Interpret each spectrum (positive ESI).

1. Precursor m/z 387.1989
strong (>30%): 387.198 [C17H32NaO8+ precursor]
medium (5-30%): 199.058 [C7H12NaO5+] 211.130 [C10H20NaO3+] 217.068 [C7H14NaO6+] 303.333
weak (<5%): 105.858
Assignment: Likely formula C17H32O8 ([M+Na]+, ion C17H32NaO8+). Class: Fatty Acyls. Estimated probability 0.98. Observed at 440 s.

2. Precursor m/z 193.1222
strong (>30%): 105.070 [C8H9+ loss of C4H8O2] 133.101 [C10H13+ loss of C2H4O2]
medium (5-30%): 91.055 [C7H7+] 93.070 [C7H9+] 109.065 [C7H9O+ loss of C5H8O] 119.086 [C9H11+ loss of C3H6O2] 129.070 [C10H9+ loss of C2H8O2] 131.085 [C10H11+ loss of C2H6O2] 133.065 [C9H9O+ loss of C3H8O] 147.117 [C11H15+ loss of CH2O2] 157.101 [C12H13+ loss of 2 H2O] 175.112 [C12H15O+ loss of H2O] 193.122 [C12H17O2+ precursor]
weak (<5%): 81.070 [C6H9+]
Assignment: Ion formula C12H17O2+; adduct and structure open. Estimated probability 1.00. Observed at 427 s.

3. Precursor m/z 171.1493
strong (>30%): 72.045 [C3H6NO+ loss of C6H13N] 89.071 [C3H9N2O+ loss of C6H10] 171.149 [C9H19N2O+ precursor]
medium (5-30%): 55.055 [C4H7+] 69.071 [C5H9+] 83.086 [C6H11+ loss of C3H8N2O]
Assignment: Likely formula C9H18N2O ([M+H]+, ion C9H19N2O+). Estimated probability 0.90. Observed at 460 s.
Candidates for C9H18N2O [M+H]+, with the chance of each: 3-Cyclohexyl-1,1-dimethylurea, CN(C)C(=O)NC1CCCCC1 (28%); not listed (72%)

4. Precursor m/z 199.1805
strong (>30%): 74.097 [C4H12N+]
medium (5-30%): 72.045 [C3H6NO+] 83.086 [C6H11+] 100.076 [C5H10NO+ loss of C6H13N] 199.180 [C11H23N2O+ precursor]
weak (<5%): 69.070 157.101 194.943
Assignment: Likely formula C11H22N2O ([M+H]+, ion C11H23N2O+). Class: Organic carbonic acids and derivatives. Estimated probability 0.95. Observed at 431 s.
Candidates for C11H22N2O [M+H]+, with the chance of each: 3-cyclohexyl-1,1-diethylurea, CCN(CC)C(=O)NC1CCCCC1 (20%); not listed (80%)

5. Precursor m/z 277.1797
strong (>30%): 95.086 [C7H11+] 99.045 [C5H7O2+] 107.086 [C8H11+] 119.086 [C9H11+] 121.101 [C9H13+] 123.081 [C8H11O+] 125.096 [C8H13O+] 133.101 [C10H13+] 149.133 [C11H17+] 151.075 [C9H11O2+] 213.164 [C16H21+ loss of CH2O2 + H2O] 231.174 [C16H23O+ loss of CH2O2] 259.169 [C17H23O2+ loss of H2O] 277.179 [C17H25O3+ precursor]
Assignment: Ion formula C17H25O3+; adduct and structure open. Estimated probability 1.00. Observed at 430 s.

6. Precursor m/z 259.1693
strong (>30%): 157.101 [C12H13+] 161.096 [C11H13O+ loss of C6H10O] 213.164 [C16H21+ loss of CH2O2] 241.159 [C17H21O+ loss of H2O] 259.169 [C17H23O2+ precursor]
medium (5-30%): 105.070 [C8H9+] 107.086 [C8H11+] 119.086 [C9H11+] 143.086 [C11H11+] 145.101 [C11H13+] 171.117 [C13H15+ loss of C4H8O2] 185.132 [C14H17+ loss of C3H6O2] 199.148 [C15H19+ loss of C2H4O2] 231.174 [C16H23O+ loss of CO]
Assignment: Ion formula C17H23O2+; adduct and structure open. Estimated probability 1.00. Observed at 419 s.

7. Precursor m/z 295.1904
strong (>30%): 81.070 [C6H9+] 93.070 [C7H9+] 95.086 [C7H11+] 107.086 [C8H11+] 119.086 [C9H11+] 121.101 [C9H13+] 123.081 [C8H11O+] 133.101 [C10H13+] 135.080 [C9H11O+] 151.075 [C9H11O2+] 161.096 [C11H13O+] 213.164 [C16H21+ loss of CH6O4] 231.174 [C16H23O+ loss of CH2O2 + H2O] 259.169 [C17H23O2+ loss of 2 H2O]
Assignment: Ion formula C17H27O4+; adduct and structure open. Estimated probability 0.99. Observed at 418 s.

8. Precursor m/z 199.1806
strong (>30%): 74.097 [C4H12N+]
medium (5-30%): 72.045 [C3H6NO+] 83.086 [C6H11+] 100.076 [C5H10NO+ loss of C6H13N] 199.181 [C11H23N2O+ precursor]
Assignment: Likely formula C11H22N2O ([M+H]+, ion C11H23N2O+). Class: Organic carbonic acids and derivatives. Estimated probability 0.96. Observed at 454 s.
Candidates for C11H22N2O [M+H]+, with the chance of each: 3-cyclohexyl-1,1-diethylurea, CCN(CC)C(=O)NC1CCCCC1 (20%); not listed (80%)

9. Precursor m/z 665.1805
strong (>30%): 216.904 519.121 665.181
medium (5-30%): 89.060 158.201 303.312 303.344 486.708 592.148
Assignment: No confident match or formula. Observed at 444 s.

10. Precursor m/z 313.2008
strong (>30%): 123.081 [C8H11O+] 151.075 [C9H11O2+] 213.164 [C16H21+]
medium (5-30%): 81.070 [C6H9+] 95.086 [C7H11+] 97.102 [C7H13+] 107.086 [C8H11+] 121.101 [C9H13+] 125.096 [C8H13O+] 141.091 [C8H13O2+] 231.174 [C16H23O+ loss of CH6O4] 249.185 [C16H25O2+ loss of CH2O2 + H2O] 259.169 [C17H23O2+ loss of 3 H2O] 277.180
Assignment: Ion formula C17H29O5+; adduct and structure open. Estimated probability 0.97. Observed at 418 s.

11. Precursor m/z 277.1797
strong (>30%): 95.086 [C7H11+] 107.086 [C8H11+] 119.086 [C9H11+] 123.081 [C8H11O+] 133.101 [C10H13+] 151.075 [C9H11O2+] 157.101 [C12H13+] 161.096 [C11H13O+] 163.112 [C11H15O+] 213.164 [C16H21+ loss of CH2O2 + H2O] 231.174 [C16H23O+ loss of CH2O2] 241.159 [C17H21O+ loss of 2 H2O] 259.169 [C17H23O2+ loss of H2O] 277.180 [C17H25O3+ precursor]
Assignment: Ion formula C17H25O3+; adduct and structure open. Estimated probability 1.00. Observed at 418 s.

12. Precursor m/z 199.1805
strong (>30%): 74.097 [C4H12N+] 100.076 [C5H10NO+ loss of C6H13N]
medium (5-30%): 72.045 [C3H6NO+] 83.086 [C6H11+] 199.180 [C11H23N2O+ precursor]
weak (<5%): 194.943
Assignment: Likely formula C11H22N2O ([M+H]+, ion C11H23N2O+). Class: Organic carbonic acids and derivatives. Estimated probability 0.96. Observed at 437 s.
Candidates for C11H22N2O [M+H]+, with the chance of each: 3-cyclohexyl-1,1-diethylurea, CCN(CC)C(=O)NC1CCCCC1 (20%); not listed (80%)

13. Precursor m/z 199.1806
strong (>30%): 74.097 [C4H12N+] 199.180 [C11H23N2O+ precursor]
medium (5-30%): 72.045 [C3H6NO+] 83.086 [C6H11+] 100.076 [C5H10NO+ loss of C6H13N]
weak (<5%): 69.070 194.943
Assignment: Likely formula C11H22N2O ([M+H]+, ion C11H23N2O+). Class: Organic carbonic acids and derivatives. Estimated probability 0.96. Observed at 443 s.
Candidates for C11H22N2O [M+H]+, with the chance of each: 3-cyclohexyl-1,1-diethylurea, CCN(CC)C(=O)NC1CCCCC1 (20%); not listed (80%)

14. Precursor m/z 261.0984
strong (>30%): 174.103 [C10H12N3+ loss of C2HNO3] 200.082 [C11H10N3O+ loss of CH3NO2]
medium (5-30%): 217.109 [C11H13N4O+ loss of CO2] 224.235
weak (<5%): 62.886 71.095 172.088
Assignment: Likely formula C12H12N4O3 ([M+H]+, ion C12H13N4O3+). Estimated probability 0.78. Observed at 458 s.

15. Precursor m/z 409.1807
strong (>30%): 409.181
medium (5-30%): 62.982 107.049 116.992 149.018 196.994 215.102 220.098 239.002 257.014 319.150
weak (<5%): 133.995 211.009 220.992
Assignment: Not annotated. Observed at 452 s.

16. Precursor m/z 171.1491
strong (>30%): 72.045 [C3H6NO+ loss of C6H13N] 89.071 [C3H9N2O+ loss of C6H10] 171.149 [C9H19N2O+ precursor]
medium (5-30%): 55.055 [C4H7+] 83.086 [C6H11+ loss of C3H8N2O]
weak (<5%): 69.070
Assignment: Likely formula C9H18N2O ([M+H]+, ion C9H19N2O+). Estimated probability 0.91. Observed at 427 s.
Candidates for C9H18N2O [M+H]+, with the chance of each: 3-Cyclohexyl-1,1-dimethylurea, CN(C)C(=O)NC1CCCCC1 (28%); not listed (72%)

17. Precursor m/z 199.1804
strong (>30%): 74.097 [C4H12N+] 100.076 [C5H10NO+ loss of C6H13N]
medium (5-30%): 69.071 [C5H9+] 72.045 [C3H6NO+] 83.086 [C6H11+] 157.101 199.180 [C11H23N2O+ precursor]
weak (<5%): 93.070 143.086 163.112 194.944
Assignment: Likely formula C11H22N2O ([M+H]+, ion C11H23N2O+). Class: Organic carbonic acids and derivatives. Estimated probability 0.94. Observed at 425 s.
Candidates for C11H22N2O [M+H]+, with the chance of each: 3-cyclohexyl-1,1-diethylurea, CCN(CC)C(=O)NC1CCCCC1 (20%); not listed (80%)

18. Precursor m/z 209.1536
strong (>30%): 165.128 [C11H17O+ loss of C2H4O] 203.938
medium (5-30%): 69.070 [C5H9+] 81.071 [C6H9+] 95.049 [C6H7O+] 107.086 [C8H11+] 109.065 [C7H9O+] 109.101 [C8H13+] 121.102 [C9H13+ loss of C4H8O2] 135.081 [C9H11O+ loss of C4H10O] 139.075 [C8H11O2+ loss of C5H10] 147.117 [C11H15+ loss of C2H6O2] 185.928 209.153 [C13H21O2+ precursor]
Assignment: Ion formula C13H21O2+; adduct and structure open. Estimated probability 0.99. Observed at 437 s.

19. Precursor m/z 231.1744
strong (>30%): 147.117 [C11H15+ loss of C5H8O] 157.101 [C12H13+ loss of C4H10O] 213.164 [C16H21+ loss of H2O] 231.174 [C16H23O+ precursor]
medium (5-30%): 81.070 [C6H9+] 95.086 [C7H11+] 105.070 [C8H9+] 107.086 [C8H11+] 119.086 [C9H11+] 123.081 [C8H11O+] 133.101 [C10H13+ loss of C6H10O] 171.117 [C13H15+ loss of C3H8O] 173.132 [C13H17+ loss of C3H6O] 219.056
Assignment: Ion formula C16H23O+; adduct and structure open. Estimated probability 1.00. Observed at 419 s.

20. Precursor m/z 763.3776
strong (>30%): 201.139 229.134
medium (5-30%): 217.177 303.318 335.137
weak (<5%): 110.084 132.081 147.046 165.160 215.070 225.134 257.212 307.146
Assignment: No annotation. Observed at 445 s.

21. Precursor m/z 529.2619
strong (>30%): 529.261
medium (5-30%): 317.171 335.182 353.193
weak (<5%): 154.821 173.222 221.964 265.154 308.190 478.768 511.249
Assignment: No confident match or formula. Observed at 430 s.

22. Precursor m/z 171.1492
strong (>30%): 72.045 [C3H6NO+ loss of C6H13N] 89.071 [C3H9N2O+ loss of C6H10] 171.149 [C9H19N2O+ precursor]
medium (5-30%): 55.055 [C4H7+] 83.086 [C6H11+ loss of C3H8N2O]
weak (<5%): 148.977
Assignment: Likely formula C9H18N2O ([M+H]+, ion C9H19N2O+). Estimated probability 0.91. Observed at 433 s.
Candidates for C9H18N2O [M+H]+, with the chance of each: 3-Cyclohexyl-1,1-dimethylurea, CN(C)C(=O)NC1CCCCC1 (28%); not listed (72%)

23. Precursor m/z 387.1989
strong (>30%): 387.199 [C17H32NaO8+ precursor]
medium (5-30%): 199.057 [C7H12NaO5+] 211.130 [C10H20NaO3+] 217.068 [C7H14NaO6+]
weak (<5%): 111.106 167.000 193.120 [C10H18NaO2+] 217.812
Assignment: Likely formula C17H32O8 ([M+Na]+, ion C17H32NaO8+). Class: Fatty Acyls. Estimated probability 0.99. Observed at 454 s.

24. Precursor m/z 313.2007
strong (>30%): 123.081 [C8H11O+] 151.075 [C9H11O2+]
medium (5-30%): 81.070 [C6H9+] 95.086 [C7H11+] 97.102 [C7H13+] 107.086 [C8H11+] 121.101 [C9H13+] 125.096 [C8H13O+] 141.091 [C8H13O2+] 213.164 [C16H21+] 231.174 [C16H23O+ loss of CH6O4] 249.185 [C16H25O2+ loss of CH2O2 + H2O] 259.169 277.180 [C17H25O3+ loss of 2 H2O]
Assignment: Ion formula C17H29O5+; adduct and structure open. Estimated probability 0.97. Observed at 423 s.

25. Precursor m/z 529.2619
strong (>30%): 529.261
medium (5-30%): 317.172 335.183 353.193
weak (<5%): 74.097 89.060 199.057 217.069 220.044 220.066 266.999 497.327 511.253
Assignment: No annotation. Observed at 424 s.

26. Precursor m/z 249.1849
strong (>30%): 69.071 [C5H9+] 93.070 [C7H9+] 95.086 [C7H11+] 107.086 [C8H11+] 119.086 [C9H11+] 121.101 [C9H13+] 123.081 [C8H11O+] 133.101 [C10H13+] 135.117 [C10H15+] 147.117 [C11H15+] 151.075 [C9H11O2+ loss of C7H14] 189.163 [C14H21+ loss of C2H4O2] 193.123 [C12H17O2+ loss of C4H8] 249.185 [C16H25O2+ precursor]
Assignment: Ion formula C16H25O2+; adduct and structure open. Estimated probability 1.00. Observed at 419 s.

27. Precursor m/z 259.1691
strong (>30%): 157.101 [C12H13+] 161.096 [C11H13O+ loss of C6H10O] 171.117 [C13H15+ loss of C4H8O2] 201.164 [C15H21+ loss of C2H2O2] 213.164 [C16H21+ loss of CH2O2] 259.170 [C17H23O2+ precursor]
medium (5-30%): 107.086 [C8H11+] 119.086 [C9H11+] 145.101 [C11H13+] 159.117 [C12H15+] 199.148 [C15H19+ loss of C2H4O2] 218.004 231.174 [C16H23O+ loss of CO] 241.158
Assignment: Ion formula C17H23O2+; adduct and structure open. Estimated probability 1.00. Observed at 430 s.

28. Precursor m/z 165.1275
strong (>30%): 95.049 [C6H7O+ loss of C5H10] 141.980 165.127 [C11H17O+ precursor]
medium (5-30%): 81.070 [C6H9+ loss of C5H8O] 95.086 [C7H11+ loss of C4H6O] 105.070 [C8H9+ loss of C3H8O] 107.086 [C8H11+ loss of C3H6O] 109.065 [C7H9O+ loss of C4H8] 109.101 [C8H13+ loss of C3H4O] 118.963 119.086 [C9H11+ loss of C2H6O] 137.096 [C9H13O+ loss of C2H4] 141.968 147.117 [C11H15+ loss of H2O]
Assignment: Ion formula C11H17O+; adduct and structure open. Estimated probability 1.00. Observed at 434 s.

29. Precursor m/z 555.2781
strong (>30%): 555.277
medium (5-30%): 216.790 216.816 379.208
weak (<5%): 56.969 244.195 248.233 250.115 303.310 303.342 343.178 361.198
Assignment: Unassigned. Observed at 455 s.

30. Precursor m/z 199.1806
strong (>30%): 74.097 [C4H12N+] 100.076 [C5H10NO+ loss of C6H13N]
medium (5-30%): 72.045 [C3H6NO+] 83.086 [C6H11+] 199.181 [C11H23N2O+ precursor]
weak (<5%): 55.055 69.071 194.944
Assignment: Likely formula C11H22N2O ([M+H]+, ion C11H23N2O+). Class: Organic carbonic acids and derivatives. Estimated probability 0.96. Observed at 449 s.
Candidates for C11H22N2O [M+H]+, with the chance of each: 3-cyclohexyl-1,1-diethylurea, CCN(CC)C(=O)NC1CCCCC1 (20%); not listed (80%)

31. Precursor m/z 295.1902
strong (>30%): 81.070 [C6H9+] 93.070 [C7H9+] 95.086 [C7H11+] 107.086 [C8H11+] 119.086 [C9H11+] 121.101 [C9H13+] 123.081 [C8H11O+] 125.096 [C8H13O+] 133.101 [C10H13+] 135.080 [C9H11O+] 151.075 [C9H11O2+] 213.163 231.174 [C16H23O+ loss of CH2O2 + H2O] 259.169 [C17H23O2+ loss of 2 H2O]
Assignment: Ion formula C17H27O4+; adduct and structure open. Estimated probability 0.99. Observed at 429 s.

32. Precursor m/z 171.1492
strong (>30%): 72.045 [C3H6NO+ loss of C6H13N] 89.071 [C3H9N2O+ loss of C6H10] 171.149 [C9H19N2O+ precursor]
medium (5-30%): 55.055 [C4H7+] 83.086 [C6H11+ loss of C3H8N2O]
weak (<5%): 69.070 [C5H9+] 148.977
Assignment: Likely formula C9H18N2O ([M+H]+, ion C9H19N2O+). Estimated probability 0.90. Observed at 444 s.
Candidates for C9H18N2O [M+H]+, with the chance of each: 3-Cyclohexyl-1,1-dimethylurea, CN(C)C(=O)NC1CCCCC1 (28%); not listed (72%)

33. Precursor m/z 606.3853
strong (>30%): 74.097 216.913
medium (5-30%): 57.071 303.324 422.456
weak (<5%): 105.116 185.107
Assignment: Unassigned. Observed at 455 s.

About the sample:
Sample origin: Desmonostoc sp. PCC 7906
MS platform: Q Exactive HF
Material: culture supernatant (SPE)
Method: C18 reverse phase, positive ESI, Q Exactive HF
Extract: solid-phase extraction of supernatant
Dataset: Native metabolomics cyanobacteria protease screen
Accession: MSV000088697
